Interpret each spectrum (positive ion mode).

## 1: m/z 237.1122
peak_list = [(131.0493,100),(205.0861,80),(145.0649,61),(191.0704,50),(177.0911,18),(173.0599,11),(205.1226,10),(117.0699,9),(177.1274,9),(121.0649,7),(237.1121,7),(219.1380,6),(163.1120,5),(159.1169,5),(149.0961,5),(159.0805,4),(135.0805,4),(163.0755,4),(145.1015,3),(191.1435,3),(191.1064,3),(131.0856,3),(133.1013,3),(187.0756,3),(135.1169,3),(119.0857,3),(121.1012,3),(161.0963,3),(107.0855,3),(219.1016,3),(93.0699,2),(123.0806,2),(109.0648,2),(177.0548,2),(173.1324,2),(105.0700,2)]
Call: Ion C13H17O4+, likely [M+H]+ of C13H16O4; structure open. Confidence 0.90. It comes off at 1027 s.
Peak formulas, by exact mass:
  237.1121: precursor
  205.0861: C12H13O3+ (CH4O lost)
  191.0704: C11H11O3+ (C2H6O lost)
  177.0911: C11H13O2+ (C2H4O2 lost)
  173.0599: C11H9O2+ (C2H8O2 lost)
  163.1120: C11H15O+ (C2H2O3 lost)
  163.0755: C10H11O2+ (C3H6O2 lost)
  159.1169: C12H15+ (CH2O4 lost)
  159.0805: C11H11O+ (C2H6O3 lost)
  149.0961: C10H13O+ (C3H4O3 lost)
  145.0649: C10H9O+ (C3H8O3 lost)
  135.0805: C9H11O+ (C4H6O3 lost)
  131.0493: C9H7O+ (C4H10O3 lost)
  121.0649: C8H9O+ (C5H8O3 lost)
  117.0699: C9H9+ (C4H8O4 lost)

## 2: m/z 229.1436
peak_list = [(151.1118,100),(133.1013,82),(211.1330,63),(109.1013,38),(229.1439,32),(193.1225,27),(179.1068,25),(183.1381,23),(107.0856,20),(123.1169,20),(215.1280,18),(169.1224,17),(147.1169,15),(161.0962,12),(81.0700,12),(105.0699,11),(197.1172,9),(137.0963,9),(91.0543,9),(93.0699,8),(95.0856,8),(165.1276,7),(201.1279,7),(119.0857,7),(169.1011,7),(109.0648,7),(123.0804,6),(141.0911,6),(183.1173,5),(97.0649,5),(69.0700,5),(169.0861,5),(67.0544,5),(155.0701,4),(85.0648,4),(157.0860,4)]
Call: Ion C12H21O4+, likely [M+H]+ of C12H20O4; structure open. Confidence 0.97. It comes off at 1034 s.
Peak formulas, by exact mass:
  229.1439: precursor
  215.1280: C11H19O4+ (CH2 lost)
  211.1330: C12H19O3+ (H2O lost)
  197.1172: C11H17O3+ (CH4O lost)
  193.1225: C12H17O2+ (2 H2O lost)
  183.1381: C11H19O2+ (CH2O2 lost)
  179.1068: C11H15O2+ (CH6O2 lost)
  169.1224: C10H17O2+ (C2H4O2 lost)
  169.0861: C9H13O3+ (C3H8O lost)
  165.1276: C11H17O+ (CH2O2 + H2O lost)
  161.0962: C11H13O+ (CH8O3 lost)
  157.0860: C8H13O3+ (C4H8O lost)
  155.0701: C8H11O3+ (C4H10O lost)
  151.1118: C10H15O+ (C2H6O3 lost)
  147.1169: C11H15+ (CH6O4 lost)
  141.0911: C8H13O2+ (C4H8O2 lost)
  137.0963: C9H13O+ (C3H8O3 lost)
  133.1013: C10H13+ (C2H8O4 lost)
  123.1169: C9H15+ (C3H6O4 lost)
  123.0804: C8H11O+ (C4H10O3 lost)
  119.0857: C9H11+ (C3H10O4 lost)
  109.1013: C8H13+ (C4H8O4 lost)
  109.0648: C7H9O+ (C5H12O3 lost)
  107.0856: C8H11+ (C4H10O4 lost)
  105.0699: C8H9+ (C4H12O4 lost)
  97.0649: C6H9O+ (C6H12O3 lost)
  95.0856: C7H11+ (C5H10O4 lost)
  93.0699: C7H9+ (C5H12O4 lost)
  91.0543: C7H7+ (C5H14O4 lost)
  85.0648: C5H9O+ (C7H12O3 lost)
  81.0700: C6H9+ (C6H12O4 lost)
  69.0700: C5H9+ (C7H12O4 lost)
  67.0544: C5H7+ (C7H14O4 lost)

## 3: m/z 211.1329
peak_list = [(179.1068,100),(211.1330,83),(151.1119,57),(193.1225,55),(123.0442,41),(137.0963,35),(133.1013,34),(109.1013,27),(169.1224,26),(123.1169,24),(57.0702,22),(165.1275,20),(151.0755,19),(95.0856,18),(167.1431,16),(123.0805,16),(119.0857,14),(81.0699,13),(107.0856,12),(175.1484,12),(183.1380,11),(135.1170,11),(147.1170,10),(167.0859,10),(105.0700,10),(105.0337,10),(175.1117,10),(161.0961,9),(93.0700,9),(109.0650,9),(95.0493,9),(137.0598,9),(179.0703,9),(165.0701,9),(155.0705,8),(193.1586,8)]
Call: Level 3: related to the [M+H]+ ion of Methyl jasmonate, CCC=CCC1C(=O)CCC1CC(=O)OC, with -CH2 (-14.0157 Da). Ion C12H19O3+, neutral C12H18O3. Treat the relationship as a lead only. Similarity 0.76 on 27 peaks. It comes off at 1040 s.
Peak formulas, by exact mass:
  211.1330: precursor
  193.1225: C12H17O2+ (H2O lost)
  179.1068: C11H15O2+ (CH4O lost)
  175.1117: C12H15O+ (2 H2O lost)
  165.1275: C11H17O+ (CH2O2 lost)
  161.0961: C11H13O+ (CH6O2 lost)
  155.0705: C8H11O3+ (C4H8 lost)
  151.1119: C10H15O+ (C2H4O2 lost)
  151.0755: C9H11O2+ (C3H8O lost)
  147.1170: C11H15+ (CH2O2 + H2O lost)
  137.0963: C9H13O+ (C3H6O2 lost)
  137.0598: C8H9O2+ (C4H10O lost)
  135.1170: C10H15+ (C2H4O3 lost)
  133.1013: C10H13+ (C2H6O3 lost)
  123.1169: C9H15+ (C3H4O3 lost)
  123.0805: C8H11O+ (C4H8O2 lost)
  123.0442: C7H7O2+ (C5H12O lost)
  119.0857: C9H11+ (C3H8O3 lost)
  109.1013: C8H13+ (C4H6O3 lost)
  109.0650: C7H9O+ (C5H10O2 lost)
  107.0856: C8H11+ (C4H8O3 lost)
  105.0700: C8H9+ (C4H10O3 lost)
  95.0856: C7H11+ (C5H8O3 lost)
  95.0493: C6H7O+ (C6H12O2 lost)
  93.0700: C7H9+ (C5H10O3 lost)
  81.0699: C6H9+ (C6H10O3 lost)
  57.0702: C4H9+ (C8H10O3 lost)

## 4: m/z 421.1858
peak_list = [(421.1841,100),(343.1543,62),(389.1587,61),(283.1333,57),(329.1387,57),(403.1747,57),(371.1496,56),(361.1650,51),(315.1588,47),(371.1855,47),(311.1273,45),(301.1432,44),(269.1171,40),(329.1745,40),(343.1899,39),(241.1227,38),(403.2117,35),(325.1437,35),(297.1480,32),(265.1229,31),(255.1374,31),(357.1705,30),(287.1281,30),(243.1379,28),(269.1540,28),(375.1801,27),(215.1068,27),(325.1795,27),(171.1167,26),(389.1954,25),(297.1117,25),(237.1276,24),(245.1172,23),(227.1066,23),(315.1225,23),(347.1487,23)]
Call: Ion C22H29O8+, likely [M+H]+ of C22H28O8; structure open. Confidence 0.84. It comes off at 1035 s.
Peak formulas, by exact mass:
  421.1841: precursor
  403.1747: C22H27O7+ (H2O lost)
  389.1587: C21H25O7+ (CH4O lost)
  375.1801: C21H27O6+ (CH2O2 lost)
  371.1496: C21H23O6+ (CH6O2 lost)
  361.1650: C20H25O6+ (C2H4O2 lost)
  357.1705: C21H25O5+ (CH2O2 + H2O lost)
  347.1487: C19H23O6+ (C3H6O2 lost)
  343.1899: C21H27O4+ (CH2O4 lost)
  343.1543: C20H23O5+ (C2H6O3 lost)
  329.1745: C20H25O4+ (C2H4O4 lost)
  329.1387: C19H21O5+ (C3H8O3 lost)
  325.1795: C21H25O3+ (CH4O5 lost)
  325.1437: C20H21O4+ (C2H8O4 lost)
  315.1588: C19H23O4+ (C3H6O4 lost)
  315.1225: C18H19O5+ (C4H10O3 lost)
  311.1273: C19H19O4+ (C3H10O4 lost)
  301.1432: C18H21O4+ (C4H8O4 lost)
  297.1480: C19H21O3+ (C3H8O5 lost)
  287.1281: C17H19O4+ (C5H10O4 lost)
  283.1333: C18H19O3+ (C4H10O5 lost)
  269.1540: C18H21O2+ (C4H8O6 lost)
  269.1171: C17H17O3+ (C5H12O5 lost)
  255.1374: C17H19O2+ (C5H10O6 lost)
  245.1172: C15H17O3+ (C7H12O5 lost)
  243.1379: C16H19O2+ (C6H10O6 lost)
  241.1227: C16H17O2+ (C6H12O6 lost)
  237.1276: C17H17O+ (C5H12O7 lost)
  227.1066: C15H15O2+ (C7H14O6 lost)
  215.1068: C14H15O2+
  171.1167: C13H15+

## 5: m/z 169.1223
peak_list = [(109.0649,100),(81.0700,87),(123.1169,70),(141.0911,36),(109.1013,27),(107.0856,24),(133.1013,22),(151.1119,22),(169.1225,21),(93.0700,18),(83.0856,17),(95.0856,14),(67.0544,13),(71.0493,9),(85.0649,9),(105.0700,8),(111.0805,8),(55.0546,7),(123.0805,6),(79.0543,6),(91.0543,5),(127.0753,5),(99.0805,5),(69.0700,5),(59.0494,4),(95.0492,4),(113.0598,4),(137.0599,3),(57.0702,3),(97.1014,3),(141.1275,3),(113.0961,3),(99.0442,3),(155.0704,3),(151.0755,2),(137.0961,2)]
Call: Composition C10H17O2+; not identified further. Confidence 1.00. It comes off at 1038 s.
Peak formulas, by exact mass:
  169.1225: precursor
  151.1119: C10H15O+ (H2O lost)
  141.0911: C8H13O2+ (C2H4 lost)
  133.1013: C10H13+ (2 H2O lost)
  127.0753: C7H11O2+ (C3H6 lost)
  123.1169: C9H15+ (CH2O2 lost)
  123.0805: C8H11O+ (C2H6O lost)
  111.0805: C7H11O+ (C3H6O lost)
  109.1013: C8H13+ (C2H4O2 lost)
  109.0649: C7H9O+ (C3H8O lost)
  107.0856: C8H11+ (C2H6O2 lost)
  105.0700: C8H9+ (C2H8O2 lost)
  99.0805: C6H11O+ (C4H6O lost)
  95.0856: C7H11+ (C3H6O2 lost)
  95.0492: C6H7O+ (C4H10O lost)
  93.0700: C7H9+ (C3H8O2 lost)
  91.0543: C7H7+ (C3H10O2 lost)
  85.0649: C5H9O+ (C5H8O lost)
  83.0856: C6H11+ (C4H6O2 lost)
  81.0700: C6H9+ (C4H8O2 lost)
  79.0543: C6H7+ (C4H10O2 lost)
  71.0493: C4H7O+ (C6H10O lost)
  69.0700: C5H9+ (C5H8O2 lost)
  67.0544: C5H7+ (C5H10O2 lost)
  59.0494: C3H7O+ (C7H10O lost)
  55.0546: C4H7+ (C6H10O2 lost)

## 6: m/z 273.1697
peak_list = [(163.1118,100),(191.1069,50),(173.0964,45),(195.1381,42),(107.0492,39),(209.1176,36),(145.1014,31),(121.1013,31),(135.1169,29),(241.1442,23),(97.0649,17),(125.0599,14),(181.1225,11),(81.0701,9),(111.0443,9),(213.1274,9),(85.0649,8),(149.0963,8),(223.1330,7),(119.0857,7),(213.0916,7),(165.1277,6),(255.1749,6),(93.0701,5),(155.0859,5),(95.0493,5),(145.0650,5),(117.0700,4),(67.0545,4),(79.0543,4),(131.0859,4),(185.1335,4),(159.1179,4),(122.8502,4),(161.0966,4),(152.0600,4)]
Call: Ion C14H25O5+, likely [M+H]+ of C14H24O5; structure open. Confidence 0.93. It comes off at 1040 s.
Peak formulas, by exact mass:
  241.1442: C13H21O4+ (CH4O lost)
  223.1330: C13H19O3+ (CH6O2 lost)
  209.1176: C12H17O3+ (C2H8O2 lost)
  195.1381: C12H19O2+ (C2H6O3 lost)
  191.1069: C12H15O2+ (C2H10O3 lost)
  181.1225: C11H17O2+ (C3H8O3 lost)
  173.0964: C12H13O+ (C2H12O4 lost)
  165.1277: C11H17O+ (C3H8O4 lost)
  163.1118: C11H15O+ (C3H10O4 lost)
  155.0859: C12H11+ (C2H14O5 lost)
  149.0963: C10H13O+ (C4H12O4 lost)
  145.1014: C11H13+ (C3H12O5 lost)
  145.0650: C10H9O+ (C4H16O4 lost)
  135.1169: C10H15+ (C4H10O5 lost)
  131.0859: C10H11+ (C4H14O5 lost)
  125.0599: C7H9O2+ (C7H16O3 lost)
  121.1013: C9H13+ (C5H12O5 lost)
  119.0857: C9H11+ (C5H14O5 lost)
  117.0700: C9H9+ (C5H16O5 lost)
  111.0443: C6H7O2+ (C8H18O3 lost)
  107.0492: C7H7O+ (C7H18O4 lost)
  97.0649: C6H9O+ (C8H16O4 lost)
  95.0493: C6H7O+ (C8H18O4 lost)
  93.0701: C7H9+ (C7H16O5 lost)
  85.0649: C5H9O+ (C9H16O4 lost)
  81.0701: C6H9+ (C8H16O5 lost)
  79.0543: C6H7+ (C8H18O5 lost)
  67.0545: C5H7+

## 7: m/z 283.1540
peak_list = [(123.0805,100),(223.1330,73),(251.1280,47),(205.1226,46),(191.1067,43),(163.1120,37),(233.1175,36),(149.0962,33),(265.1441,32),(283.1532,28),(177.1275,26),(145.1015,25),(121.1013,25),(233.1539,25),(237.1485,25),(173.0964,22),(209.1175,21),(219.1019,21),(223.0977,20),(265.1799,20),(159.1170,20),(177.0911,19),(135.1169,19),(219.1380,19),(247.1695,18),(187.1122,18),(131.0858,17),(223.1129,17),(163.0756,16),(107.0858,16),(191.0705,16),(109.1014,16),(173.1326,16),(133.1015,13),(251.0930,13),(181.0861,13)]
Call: Ion C15H23O5+, likely [M+H]+ of C15H22O5; structure open. Confidence 0.76. It comes off at 1036 s.
Peak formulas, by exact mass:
  283.1532: precursor
  265.1441: C15H21O4+ (H2O lost)
  251.1280: C14H19O4+ (CH4O lost)
  237.1485: C14H21O3+ (CH2O2 lost)
  233.1175: C14H17O3+ (CH6O2 lost)
  223.1330: C13H19O3+ (C2H4O2 lost)
  219.1380: C14H19O2+ (CH2O2 + H2O lost)
  219.1019: C13H15O3+ (C2H8O2 lost)
  209.1175: C12H17O3+ (C3H6O2 lost)
  205.1226: C13H17O2+ (C2H6O3 lost)
  191.1067: C12H15O2+ (C3H8O3 lost)
  187.1122: C13H15O+ (C2H8O4 lost)
  181.0861: C10H13O3+ (C5H10O2 lost)
  177.1275: C12H17O+ (C3H6O4 lost)
  177.0911: C11H13O2+ (C4H10O3 lost)
  173.1326: C13H17+ (C2H6O5 lost)
  173.0964: C12H13O+ (C3H10O4 lost)
  163.1120: C11H15O+ (C4H8O4 lost)
  163.0756: C10H11O2+ (C5H12O3 lost)
  159.1170: C12H15+ (C3H8O5 lost)
  149.0962: C10H13O+ (C5H10O4 lost)
  145.1015: C11H13+ (C4H10O5 lost)
  135.1169: C10H15+ (C5H8O5 lost)
  133.1015: C10H13+ (C5H10O5 lost)
  131.0858: C10H11+ (C5H12O5 lost)
  123.0805: C8H11O+ (C7H12O4 lost)
  121.1013: C9H13+ (C6H10O5 lost)
  109.1014: C8H13+ (C7H10O5 lost)
  107.0858: C8H11+ (C7H12O5 lost)

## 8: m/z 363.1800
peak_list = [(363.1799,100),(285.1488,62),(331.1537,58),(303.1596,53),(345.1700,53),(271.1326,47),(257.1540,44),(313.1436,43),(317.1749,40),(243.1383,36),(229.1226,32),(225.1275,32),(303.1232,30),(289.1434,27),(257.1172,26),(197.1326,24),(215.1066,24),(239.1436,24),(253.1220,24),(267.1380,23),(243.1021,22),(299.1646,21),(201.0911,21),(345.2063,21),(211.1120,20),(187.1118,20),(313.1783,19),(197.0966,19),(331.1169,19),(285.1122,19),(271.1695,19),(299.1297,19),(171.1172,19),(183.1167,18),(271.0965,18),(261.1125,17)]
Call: Ion C20H27O6+, likely [M+H]+ of C20H26O6; structure open. Confidence 0.89. It comes off at 1039 s.
Peak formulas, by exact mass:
  363.1799: precursor
  345.1700: C20H25O5+ (H2O lost)
  331.1537: C19H23O5+ (CH4O lost)
  317.1749: C19H25O4+ (CH2O2 lost)
  313.1436: C19H21O4+ (CH6O2 lost)
  303.1596: C18H23O4+ (C2H4O2 lost)
  303.1232: C17H19O5+ (C3H8O lost)
  299.1646: C19H23O3+ (CH2O2 + H2O lost)
  289.1434: C17H21O4+ (C3H6O2 lost)
  285.1488: C18H21O3+ (C2H6O3 lost)
  285.1122: C17H17O4+ (C3H10O2 lost)
  271.1695: C18H23O2+ (C2H4O4 lost)
  271.1326: C17H19O3+ (C3H8O3 lost)
  267.1380: C18H19O2+ (C2H8O4 lost)
  261.1125: C15H17O4+ (C5H10O2 lost)
  257.1540: C17H21O2+ (C3H6O4 lost)
  257.1172: C16H17O3+ (C4H10O3 lost)
  253.1220: C17H17O2+ (C3H10O4 lost)
  243.1383: C16H19O2+ (C4H8O4 lost)
  243.1021: C15H15O3+ (C5H12O3 lost)
  239.1436: C17H19O+ (C3H8O5 lost)
  229.1226: C15H17O2+ (C5H10O4 lost)
  225.1275: C16H17O+ (C4H10O5 lost)
  215.1066: C14H15O2+ (C6H12O4 lost)
  211.1120: C15H15O+ (C5H12O5 lost)
  201.0911: C13H13O2+ (C7H14O4 lost)
  197.1326: C15H17+ (C5H10O6 lost)
  197.0966: C14H13O+ (C6H14O5 lost)
  187.1118: C13H15O+ (C7H12O5 lost)
  183.1167: C14H15+ (C6H12O6 lost)
  171.1172: C13H15+ (C7H12O6 lost)

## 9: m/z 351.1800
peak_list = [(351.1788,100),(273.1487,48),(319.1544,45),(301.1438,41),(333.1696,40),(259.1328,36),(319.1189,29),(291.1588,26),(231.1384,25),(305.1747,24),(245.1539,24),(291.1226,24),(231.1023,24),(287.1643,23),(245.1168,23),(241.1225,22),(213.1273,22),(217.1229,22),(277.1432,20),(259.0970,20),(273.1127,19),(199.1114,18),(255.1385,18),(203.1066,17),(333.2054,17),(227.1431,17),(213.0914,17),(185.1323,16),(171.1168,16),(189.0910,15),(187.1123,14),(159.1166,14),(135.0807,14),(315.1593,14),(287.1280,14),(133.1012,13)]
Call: Ion C19H27O6+, likely [M+H]+ of C19H26O6; structure open. Confidence 0.88. It comes off at 1033 s.
Peak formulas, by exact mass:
  351.1788: precursor
  333.1696: C19H25O5+ (H2O lost)
  319.1544: C18H23O5+ (CH4O lost)
  315.1593: C19H23O4+ (2 H2O lost)
  305.1747: C18H25O4+ (CH2O2 lost)
  301.1438: C18H21O4+ (CH6O2 lost)
  291.1588: C17H23O4+ (C2H4O2 lost)
  291.1226: C16H19O5+ (C3H8O lost)
  287.1643: C18H23O3+ (CH2O2 + H2O lost)
  287.1280: C17H19O4+ (C2H8O2 lost)
  277.1432: C16H21O4+ (C3H6O2 lost)
  273.1487: C17H21O3+ (C2H6O3 lost)
  273.1127: C16H17O4+ (C3H10O2 lost)
  259.1328: C16H19O3+ (C3H8O3 lost)
  255.1385: C17H19O2+ (C2H8O4 lost)
  245.1539: C16H21O2+ (C3H6O4 lost)
  245.1168: C15H17O3+ (C4H10O3 lost)
  241.1225: C16H17O2+ (C3H10O4 lost)
  231.1384: C15H19O2+ (C4H8O4 lost)
  231.1023: C14H15O3+ (C5H12O3 lost)
  227.1431: C16H19O+ (C3H8O5 lost)
  217.1229: C14H17O2+ (C5H10O4 lost)
  213.1273: C15H17O+ (C4H10O5 lost)
  203.1066: C13H15O2+ (C6H12O4 lost)
  199.1114: C14H15O+ (C5H12O5 lost)
  189.0910: C12H13O2+ (C7H14O4 lost)
  187.1123: C13H15O+ (C6H12O5 lost)
  185.1323: C14H17+ (C5H10O6 lost)
  171.1168: C13H15+ (C6H12O6 lost)
  159.1166: C12H15+ (C7H12O6 lost)
  135.0807: C9H11O+
  133.1012: C10H13+

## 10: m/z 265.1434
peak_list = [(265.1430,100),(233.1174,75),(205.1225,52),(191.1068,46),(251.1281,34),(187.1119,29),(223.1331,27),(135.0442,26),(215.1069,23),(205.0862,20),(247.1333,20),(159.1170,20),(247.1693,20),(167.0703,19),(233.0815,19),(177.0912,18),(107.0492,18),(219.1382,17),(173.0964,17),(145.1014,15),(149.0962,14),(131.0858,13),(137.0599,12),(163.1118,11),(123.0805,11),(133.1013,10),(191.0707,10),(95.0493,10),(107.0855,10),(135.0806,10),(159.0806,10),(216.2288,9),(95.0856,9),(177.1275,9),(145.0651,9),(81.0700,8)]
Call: Composition C15H21O4+; not identified further. Confidence 1.00. It comes off at 1028 s.
Peak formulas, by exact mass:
  265.1430: precursor
  251.1281: C14H19O4+ (CH2 lost)
  247.1333: C15H19O3+ (H2O lost)
  233.1174: C14H17O3+ (CH4O lost)
  223.1331: C13H19O3+ (C2H2O lost)
  219.1382: C14H19O2+ (CH2O2 lost)
  215.1069: C14H15O2+ (CH6O2 lost)
  205.1225: C13H17O2+ (C2H4O2 lost)
  205.0862: C12H13O3+ (C3H8O lost)
  191.1068: C12H15O2+ (C3H6O2 lost)
  191.0707: C11H11O3+ (C4H10O lost)
  187.1119: C13H15O+ (C2H6O3 lost)
  177.1275: C12H17O+ (C3H4O3 lost)
  177.0912: C11H13O2+ (C4H8O2 lost)
  173.0964: C12H13O+ (C3H8O3 lost)
  167.0703: C9H11O3+ (C6H10O lost)
  163.1118: C11H15O+ (C4H6O3 lost)
  159.1170: C12H15+ (C3H6O4 lost)
  159.0806: C11H11O+ (C4H10O3 lost)
  149.0962: C10H13O+ (C5H8O3 lost)
  145.1014: C11H13+ (C4H8O4 lost)
  145.0651: C10H9O+ (C5H12O3 lost)
  137.0599: C8H9O2+ (C7H12O2 lost)
  135.0806: C9H11O+ (C6H10O3 lost)
  135.0442: C8H7O2+ (C7H14O2 lost)
  133.1013: C10H13+ (C5H8O4 lost)
  131.0858: C10H11+ (C5H10O4 lost)
  123.0805: C8H11O+ (C7H10O3 lost)
  107.0855: C8H11+ (C7H10O4 lost)
  107.0492: C7H7O+ (C8H14O3 lost)
  95.0856: C7H11+ (C8H10O4 lost)
  95.0493: C6H7O+ (C9H14O3 lost)
  81.0700: C6H9+ (C9H12O4 lost)

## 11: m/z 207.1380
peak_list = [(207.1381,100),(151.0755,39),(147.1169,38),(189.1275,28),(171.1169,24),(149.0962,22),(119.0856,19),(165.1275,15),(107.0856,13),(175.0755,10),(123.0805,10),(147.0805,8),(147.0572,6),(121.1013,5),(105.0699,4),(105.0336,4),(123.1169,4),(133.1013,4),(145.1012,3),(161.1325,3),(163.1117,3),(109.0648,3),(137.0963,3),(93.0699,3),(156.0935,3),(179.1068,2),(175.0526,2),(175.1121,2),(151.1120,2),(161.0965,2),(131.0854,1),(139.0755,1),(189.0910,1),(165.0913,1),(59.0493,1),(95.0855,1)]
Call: Composition C13H19O2+; not identified further. Confidence 1.00. It comes off at 1028 s.
Peak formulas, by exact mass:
  207.1381: precursor
  189.1275: C13H17O+ (H2O lost)
  179.1068: C11H15O2+ (C2H4 lost)
  175.1121: C12H15O+ (CH4O lost)
  171.1169: C13H15+ (2 H2O lost)
  165.1275: C11H17O+ (C2H2O lost)
  163.1117: C11H15O+ (C2H4O lost)
  161.1325: C12H17+ (CH2O2 lost)
  161.0965: C11H13O+ (C2H6O lost)
  151.1120: C10H15O+ (C3H4O lost)
  151.0755: C9H11O2+ (C4H8 lost)
  149.0962: C10H13O+ (C3H6O lost)
  147.1169: C11H15+ (C2H4O2 lost)
  147.0805: C10H11O+ (C3H8O lost)
  145.1012: C11H13+ (C2H6O2 lost)
  137.0963: C9H13O+ (C4H6O lost)
  133.1013: C10H13+ (C3H6O2 lost)
  123.1169: C9H15+ (C4H4O2 lost)
  123.0805: C8H11O+ (C5H8O lost)
  121.1013: C9H13+ (C4H6O2 lost)
  119.0856: C9H11+ (C4H8O2 lost)
  109.0648: C7H9O+ (C6H10O lost)
  107.0856: C8H11+ (C5H8O2 lost)
  105.0699: C8H9+ (C5H10O2 lost)
  105.0336: C7H5O+ (C6H14O lost)
  93.0699: C7H9+ (C6H10O2 lost)

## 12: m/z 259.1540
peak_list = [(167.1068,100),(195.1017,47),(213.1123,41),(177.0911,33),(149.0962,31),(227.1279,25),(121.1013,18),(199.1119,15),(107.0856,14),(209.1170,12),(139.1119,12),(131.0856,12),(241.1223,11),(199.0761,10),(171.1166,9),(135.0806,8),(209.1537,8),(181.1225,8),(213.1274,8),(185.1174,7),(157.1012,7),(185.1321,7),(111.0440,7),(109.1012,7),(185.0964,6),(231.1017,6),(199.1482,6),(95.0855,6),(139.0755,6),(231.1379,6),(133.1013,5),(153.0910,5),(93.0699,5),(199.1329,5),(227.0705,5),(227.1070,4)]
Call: Ion C13H23O5+, likely [M+H]+ of C13H22O5; structure open. Confidence 0.96. It comes off at 1031 s.
Peak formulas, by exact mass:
  227.1279: C12H19O4+ (CH4O lost)
  213.1123: C11H17O4+ (C2H6O lost)
  209.1170: C12H17O3+ (CH6O2 lost)
  199.1329: C11H19O3+ (C2H4O2 lost)
  195.1017: C11H15O3+ (C2H8O2 lost)
  185.1174: C10H17O3+ (C3H6O2 lost)
  181.1225: C11H17O2+ (C2H6O3 lost)
  177.0911: C11H13O2+ (C2H10O3 lost)
  167.1068: C10H15O2+ (C3H8O3 lost)
  157.1012: C12H13+ (CH10O5 lost)
  153.0910: C9H13O2+ (C4H10O3 lost)
  149.0962: C10H13O+ (C3H10O4 lost)
  139.1119: C9H15O+ (C4H8O4 lost)
  139.0755: C8H11O2+ (C5H12O3 lost)
  135.0806: C9H11O+ (C4H12O4 lost)
  133.1013: C10H13+ (C3H10O5 lost)
  131.0856: C10H11+ (C3H12O5 lost)
  121.1013: C9H13+ (C4H10O5 lost)
  111.0440: C6H7O2+ (C7H16O3 lost)
  109.1012: C8H13+ (C5H10O5 lost)
  107.0856: C8H11+ (C5H12O5 lost)
  95.0855: C7H11+ (C6H12O5 lost)
  93.0699: C7H9+ (C6H14O5 lost)
Structure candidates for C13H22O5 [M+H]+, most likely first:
  dimethyl 4-oxoundecanedioate, COC(=O)CCCCCCC(=O)CCC(=O)OC 13%
  not listed 87%

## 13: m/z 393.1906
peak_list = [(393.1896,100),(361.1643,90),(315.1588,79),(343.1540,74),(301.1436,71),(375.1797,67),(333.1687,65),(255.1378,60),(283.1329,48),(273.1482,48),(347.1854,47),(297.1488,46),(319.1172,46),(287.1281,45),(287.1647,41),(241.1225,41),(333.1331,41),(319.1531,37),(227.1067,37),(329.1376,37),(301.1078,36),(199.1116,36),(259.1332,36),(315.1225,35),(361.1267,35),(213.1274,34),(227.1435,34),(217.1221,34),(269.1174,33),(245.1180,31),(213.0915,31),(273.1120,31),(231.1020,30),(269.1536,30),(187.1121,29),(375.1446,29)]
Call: Ion C21H29O7+, likely [M+H]+ of C21H28O7; structure open. Confidence 0.86. It comes off at 1028 s.
Peak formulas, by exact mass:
  393.1896: precursor
  375.1797: C21H27O6+ (H2O lost)
  361.1643: C20H25O6+ (CH4O lost)
  347.1854: C20H27O5+ (CH2O2 lost)
  343.1540: C20H23O5+ (CH6O2 lost)
  333.1331: C18H21O6+ (C3H8O lost)
  319.1172: C17H19O6+ (C4H10O lost)
  315.1588: C19H23O4+ (C2H6O3 lost)
  315.1225: C18H19O5+ (C3H10O2 lost)
  301.1436: C18H21O4+ (C3H8O3 lost)
  297.1488: C19H21O3+ (C2H8O4 lost)
  287.1647: C18H23O3+ (C3H6O4 lost)
  287.1281: C17H19O4+ (C4H10O3 lost)
  283.1329: C18H19O3+ (C3H10O4 lost)
  273.1482: C17H21O3+ (C4H8O4 lost)
  273.1120: C16H17O4+ (C5H12O3 lost)
  269.1536: C18H21O2+ (C3H8O5 lost)
  259.1332: C16H19O3+ (C5H10O4 lost)
  255.1378: C17H19O2+ (C4H10O5 lost)
  245.1180: C15H17O3+ (C6H12O4 lost)
  241.1225: C16H17O2+ (C5H12O5 lost)
  231.1020: C14H15O3+ (C7H14O4 lost)
  227.1435: C16H19O+ (C5H10O6 lost)
  227.1067: C15H15O2+ (C6H14O5 lost)
  217.1221: C14H17O2+ (C7H12O5 lost)
  213.1274: C15H17O+ (C6H12O6 lost)
  213.0915: C14H13O2+ (C7H16O5 lost)
  199.1116: C14H15O+ (C7H14O6 lost)
  187.1121: C13H15O+

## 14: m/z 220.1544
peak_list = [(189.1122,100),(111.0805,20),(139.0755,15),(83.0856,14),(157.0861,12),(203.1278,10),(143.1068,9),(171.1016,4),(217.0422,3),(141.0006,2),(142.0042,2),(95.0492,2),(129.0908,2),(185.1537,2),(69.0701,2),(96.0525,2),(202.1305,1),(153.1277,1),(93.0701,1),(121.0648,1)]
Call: Ion C10H22NO4+, likely [M+NH4]+ of C10H18O4; structure open. Confidence 0.98. It comes off at 1031 s.
Peak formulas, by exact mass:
  203.1278: C10H19O4+ (NH3 lost)
  189.1122: C9H17O4+ (CH5N lost)
  171.1016: C9H15O3+ (CH7NO lost)
  157.0861: C8H13O3+ (C2H9NO lost)
  143.1068: C8H15O2+ (C2H7NO2 lost)
  139.0755: C8H11O2+ (C2H11NO2 lost)
  111.0805: C7H11O+ (C3H11NO3 lost)
  83.0856: C6H11+ (C4H11NO4 lost)
Structure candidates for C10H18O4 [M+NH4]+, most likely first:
  Dimethyl suberate, COC(=O)CCCCCCC(=O)OC 43%
  COC(=O)CCCCCCCC(=O)O 4%
  Sebacic acid, O=C(O)CCCCCCCCC(=O)O 3%
  not listed 50%

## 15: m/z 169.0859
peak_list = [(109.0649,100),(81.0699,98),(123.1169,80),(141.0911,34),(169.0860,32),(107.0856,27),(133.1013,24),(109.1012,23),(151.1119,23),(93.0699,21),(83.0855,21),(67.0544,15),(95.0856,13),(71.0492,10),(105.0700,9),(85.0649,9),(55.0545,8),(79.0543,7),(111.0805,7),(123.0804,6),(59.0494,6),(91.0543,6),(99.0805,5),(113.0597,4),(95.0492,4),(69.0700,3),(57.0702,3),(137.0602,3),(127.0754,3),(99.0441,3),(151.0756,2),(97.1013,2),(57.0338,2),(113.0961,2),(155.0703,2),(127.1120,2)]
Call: Composition C9H13O3+; not identified further. Confidence 0.99. It comes off at 1037 s.
Peak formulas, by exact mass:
  169.0860: precursor
  141.0911: C8H13O2+ (CO lost)
  123.0804: C8H11O+ (CH2O2 lost)
  111.0805: C7H11O+ (C2H2O2 lost)
  109.0649: C7H9O+ (C2H4O2 lost)
  107.0856: C8H11+ (CH2O3 lost)
  105.0700: C8H9+ (CH2O2 + H2O lost)
  99.0805: C6H11O+ (C3H2O2 lost)
  95.0856: C7H11+ (C2H2O3 lost)
  93.0699: C7H9+ (C2H4O3 lost)
  91.0543: C7H7+ (C2H6O3 lost)
  85.0649: C5H9O+ (C4H4O2 lost)
  83.0855: C6H11+ (C3H2O3 lost)
  81.0699: C6H9+ (C3H4O3 lost)
  79.0543: C6H7+ (C3H6O3 lost)
  71.0492: C4H7O+ (C5H6O2 lost)
  67.0544: C5H7+ (C4H6O3 lost)
  59.0494: C3H7O+ (C6H6O2 lost)
  55.0545: C4H7+ (C5H6O3 lost)

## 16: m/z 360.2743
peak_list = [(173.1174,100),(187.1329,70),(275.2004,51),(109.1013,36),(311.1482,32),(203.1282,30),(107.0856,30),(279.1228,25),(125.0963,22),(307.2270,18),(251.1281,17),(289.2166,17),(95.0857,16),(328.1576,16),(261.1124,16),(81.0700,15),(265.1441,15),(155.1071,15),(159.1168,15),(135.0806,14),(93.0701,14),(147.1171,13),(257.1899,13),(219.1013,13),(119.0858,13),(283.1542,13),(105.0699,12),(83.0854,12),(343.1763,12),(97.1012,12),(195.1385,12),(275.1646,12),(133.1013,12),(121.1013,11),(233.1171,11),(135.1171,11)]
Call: Ion C19H38NO5+, likely [M+NH4]+ of C19H34O5; structure open. Confidence 0.93. It comes off at 1031 s.
Peak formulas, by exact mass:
  307.2270: C19H31O3+ (2 H2O + NH3 lost)
  289.2166: C19H29O2+ (H9NO3 lost)
  275.2004: C18H27O2+ (CH11NO3 lost)
  257.1899: C18H25O+ (CH13NO4 lost)
  203.1282: C10H19O4+ (C9H19NO lost)
  195.1385: C12H19O2+ (C7H19NO3 lost)
  187.1329: C10H19O3+ (C9H19NO2 lost)
  173.1174: C9H17O3+ (C10H21NO2 lost)
  159.1168: C12H15+
  155.1071: C9H15O2+
  147.1171: C11H15+
  135.1171: C10H15+
  135.0806: C9H11O+
  133.1013: C10H13+
  125.0963: C8H13O+
  121.1013: C9H13+
  119.0858: C9H11+
  109.1013: C8H13+
  107.0856: C8H11+
  105.0699: C8H9+
  97.1012: C7H13+
  95.0857: C7H11+
  93.0701: C7H9+
  83.0854: C6H11+
  81.0700: C6H9+

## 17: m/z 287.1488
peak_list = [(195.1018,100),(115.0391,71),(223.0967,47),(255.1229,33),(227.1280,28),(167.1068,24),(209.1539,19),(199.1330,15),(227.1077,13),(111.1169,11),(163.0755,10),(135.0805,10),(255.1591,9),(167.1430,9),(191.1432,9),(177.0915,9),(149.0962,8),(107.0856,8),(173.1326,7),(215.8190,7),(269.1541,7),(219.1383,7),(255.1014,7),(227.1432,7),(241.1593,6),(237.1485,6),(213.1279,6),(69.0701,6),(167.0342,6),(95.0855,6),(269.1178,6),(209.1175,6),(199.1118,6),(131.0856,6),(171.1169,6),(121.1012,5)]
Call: Ion C14H23O6+, likely [M+H]+ of C14H22O6; structure open. Confidence 0.98. It comes off at 1033 s.
Peak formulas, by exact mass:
  255.1229: C13H19O5+ (CH4O lost)
  227.1280: C12H19O4+ (C2H4O2 lost)
  223.0967: C12H15O4+ (C2H8O2 lost)
  209.1539: C13H21O2+ (CH2O4 lost)
  209.1175: C12H17O3+ (C2H6O3 lost)
  199.1330: C11H19O3+ (C3H4O3 lost)
  195.1018: C11H15O3+ (C3H8O3 lost)
  191.1432: C13H19O+ (CH4O5 lost)
  177.0915: C11H13O2+ (C3H10O4 lost)
  173.1326: C13H17+ (CH6O6 lost)
  171.1169: C13H15+ (CH8O6 lost)
  167.1430: C11H19O+ (C3H4O5 lost)
  167.1068: C10H15O2+ (C4H8O4 lost)
  149.0962: C10H13O+ (C4H10O5 lost)
  135.0805: C9H11O+ (C5H12O5 lost)
  131.0856: C10H11+ (C4H12O6 lost)
  121.1012: C9H13+ (C5H10O6 lost)
  115.0391: C5H7O3+ (C9H16O3 lost)
  111.1169: C8H15+ (C6H8O6 lost)
  107.0856: C8H11+ (C6H12O6 lost)
  95.0855: C7H11+ (C7H12O6 lost)
  69.0701: C5H9+

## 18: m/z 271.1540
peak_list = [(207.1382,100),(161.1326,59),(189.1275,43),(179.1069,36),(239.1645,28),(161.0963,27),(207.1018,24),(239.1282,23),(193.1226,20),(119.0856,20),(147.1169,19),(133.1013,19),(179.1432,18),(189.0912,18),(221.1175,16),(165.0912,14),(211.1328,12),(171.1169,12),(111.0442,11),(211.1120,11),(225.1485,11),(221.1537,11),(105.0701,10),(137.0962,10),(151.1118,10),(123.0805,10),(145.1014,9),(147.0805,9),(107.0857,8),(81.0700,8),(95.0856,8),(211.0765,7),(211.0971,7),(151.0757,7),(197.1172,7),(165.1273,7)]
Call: Composition C14H23O5+; not identified further. Confidence 0.97. It comes off at 1037 s.
Peak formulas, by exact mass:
  239.1282: C13H19O4+ (CH4O lost)
  225.1485: C13H21O3+ (CH2O2 lost)
  221.1175: C13H17O3+ (CH6O2 lost)
  211.1328: C12H19O3+ (C2H4O2 lost)
  211.0971: C11H15O4+ (C3H8O lost)
  207.1382: C13H19O2+ (CH2O2 + H2O lost)
  207.1018: C12H15O3+ (C2H8O2 lost)
  197.1172: C11H17O3+ (C3H6O2 lost)
  193.1226: C12H17O2+ (C2H6O3 lost)
  189.1275: C13H17O+ (CH6O4 lost)
  189.0912: C12H13O2+ (C2H10O3 lost)
  179.1432: C12H19O+ (C2H4O4 lost)
  179.1069: C11H15O2+ (C3H8O3 lost)
  171.1169: C13H15+ (CH8O5 lost)
  165.1273: C11H17O+ (C3H6O4 lost)
  165.0912: C10H13O2+ (C4H10O3 lost)
  161.1326: C12H17+ (C2H6O5 lost)
  161.0963: C11H13O+ (C3H10O4 lost)
  151.1118: C10H15O+ (C4H8O4 lost)
  151.0757: C9H11O2+ (C5H12O3 lost)
  147.1169: C11H15+ (C3H8O5 lost)
  147.0805: C10H11O+ (C4H12O4 lost)
  145.1014: C11H13+ (C3H10O5 lost)
  137.0962: C9H13O+ (C5H10O4 lost)
  133.1013: C10H13+ (C4H10O5 lost)
  123.0805: C8H11O+ (C6H12O4 lost)
  119.0856: C9H11+ (C5H12O5 lost)
  111.0442: C6H7O2+ (C8H16O3 lost)
  107.0857: C8H11+ (C6H12O5 lost)
  105.0701: C8H9+ (C6H14O5 lost)
  95.0856: C7H11+ (C7H12O5 lost)
  81.0700: C6H9+ (C8H14O5 lost)

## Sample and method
Source given for the study: environmental samples
Study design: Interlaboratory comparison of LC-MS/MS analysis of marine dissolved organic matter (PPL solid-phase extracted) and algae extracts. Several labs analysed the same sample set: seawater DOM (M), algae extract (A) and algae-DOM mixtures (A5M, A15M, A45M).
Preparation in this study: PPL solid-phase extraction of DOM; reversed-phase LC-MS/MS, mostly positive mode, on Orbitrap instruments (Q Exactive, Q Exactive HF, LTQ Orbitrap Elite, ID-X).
Method: laboratory 24
Material: algae extract 45% in marine DOM
Extract: PPL solid-phase extraction
Study: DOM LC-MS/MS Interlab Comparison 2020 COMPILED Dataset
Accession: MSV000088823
